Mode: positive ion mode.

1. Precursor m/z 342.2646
# HIGH, over 50%
81.0708 [C6H9+]
# MID, 10 to 50%
95.0862 [C7H11+],342.2651 [C19H36NO4+ (precursor)],104.0716 [C4H10NO2+],109.1016 [C8H13+],67.0553 [C5H7+],221.1911 [C15H25O+]
# LOW, up to 10%
69.0709 [C5H9+],193.1953 [C14H25+],81.0342 [C5H5O+]
Interpretation: Ion formula C19H36NO4+; adduct and structure open. (p = 1.00). Retention 4.2 min.

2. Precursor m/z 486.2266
# HIGH, over 50%
486.2261 [C28H33NNaO5+ (precursor)]
# MID, 10 to 50%
442.2362 [C27H33NNaO3+],458.2329 [C27H33NNaO4+]
# LOW, up to 10%
212.0686 [C11H11NNaO2+],252.1370 [C15H19NNaO+],351.1817 [C20H26NNaO3+•],316.1682 [C20H23NNaO+],395.1732 [C23H25NO5+•],427.4156,292.7365
Interpretation: Ion formula C28H33NNaO5+; adduct and structure open. This ion alone may not settle the call. (p = 0.95). Retention 4.3 min.

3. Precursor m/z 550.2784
# HIGH, over 50%
474.2617 [C28H37NNaO4+],550.2791 [C30H41NNaO7+ (precursor)]
# MID, 10 to 50%
383.2054 [C18H32NaO7+]
# LOW, up to 10%
368.1831 [C20H27NNaO4+],456.2530
Interpretation: Ion C30H41NNaO7+, likely [M+Na]+ of C30H41NO7; structure open. (p = 0.95). Retention 4.3 min.

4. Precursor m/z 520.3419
# HIGH, over 50%
184.0740 [C5H15NO4P+]
# MID, 10 to 50%
86.0974 [C5H12N+],520.3420 [C26H51NO7P+ (precursor)]
# LOW, up to 10%
125.0004 [C2H6O4P+],60.0819
Interpretation: C26H50NO7P, seen as [M+H]+: LPC 18:2. Double-bond position and branching are not determined. Retention 4.3 min.

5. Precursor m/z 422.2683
# HIGH, over 50%
422.2677 [C27H36NO3+ (precursor)],120.0809 [C8H10N+],119.0856 [C9H11+],404.2578 [C27H34NO2+]
# MID, 10 to 50%
133.1012 [C10H13+],386.2476 [C27H32NO+],266.1532,91.0547 [C7H7+],121.0647 [C8H9O+],95.0858 [C7H11+]
Interpretation: Ion formula C27H36NO3+; adduct and structure open. (p = 1.00). Retention 4.6 min.

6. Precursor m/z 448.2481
# HIGH, over 50%
145.1012 [C11H13+],292.1693 [C20H22NO+],448.2477 [C28H34NO4+ (precursor)]
# MID, 10 to 50%
173.0961 [C12H13O+],404.2577 [C27H34NO2+],120.0810 [C8H10N+],430.2369 [C28H32NO3+],119.0857 [C9H11+],91.0547 [C7H7+],266.1533 [C18H20NO+]
Interpretation: Ion formula C28H34NO4+; adduct and structure open. (p = 1.00). Retention 4.6 min.

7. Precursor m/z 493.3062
# HIGH, over 50%
448.2485 [C28H34NO4+],292.1691 [C20H22NO+],145.1011 [C11H13+]
# MID, 10 to 50%
404.2590 [C27H34NO2+],173.0960 [C12H13O+],430.2374 [C28H32NO3+],120.0812 [C8H10N+],266.1536 [C18H20NO+],119.0857 [C9H11+],127.0389 [C6H7O3+]
Interpretation: Ion formula C30H41N2O4+; adduct and structure open. (p = 0.99). Retention 4.6 min.

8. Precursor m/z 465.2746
# HIGH, over 50%
448.2492 [C28H34NO4+],292.1703 [C20H22NO+],145.1016 [C11H13+]
# MID, 10 to 50%
404.2589 [C27H34NO2+],173.0966 [C12H13O+],120.0813 [C8H10N+],430.2385 [C28H32NO3+],322.2173 [C22H28NO+],119.0860 [C9H11+],266.1539 [C18H20NO+]
Interpretation: Ion formula C28H37N2O4+; adduct and structure open. (p = 1.00). Retention 4.7 min.
Candidates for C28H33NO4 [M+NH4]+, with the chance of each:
  arthriniumnin A, CC1=CCC(=O)OC23C(=O)NC(Cc4ccccc4)C2C(C)C(C)=CC3C=CCC(C)C1=O: 0.22
  none of these: 0.78

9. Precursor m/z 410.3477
# HIGH, over 50%
89.0604,393.3222 [C21H45O6+]
# MID, 10 to 50%
133.0857,148.0605,130.0504,57.0709 [C4H9+],71.0863 [C5H11+],84.0450,239.1498 [C10H23O6+],85.1019 [C6H13+]
Interpretation: Ion formula C21H48NO6+; adduct and structure open. (p = 0.99). Retention 5.0 min.

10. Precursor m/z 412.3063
# HIGH, over 50%
394.2957 [C23H40NO4+]
# MID, 10 to 50%
172.0970 [C8H14NO3+],412.3064 [C23H42NO5+ (precursor)],190.1076 [C8H16NO4+],69.0708 [C5H9+],126.0917 [C7H12NO+],83.0863 [C6H11+],97.1016 [C7H13+],154.0871 [C8H12NO2+],55.0552 [C4H7+]
Interpretation: Level 4: C23H41NO5 | [M+H]+. Retention 5.0 min.

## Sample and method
Instrument: Orbitrap
Run type: pooled QC
Keywords: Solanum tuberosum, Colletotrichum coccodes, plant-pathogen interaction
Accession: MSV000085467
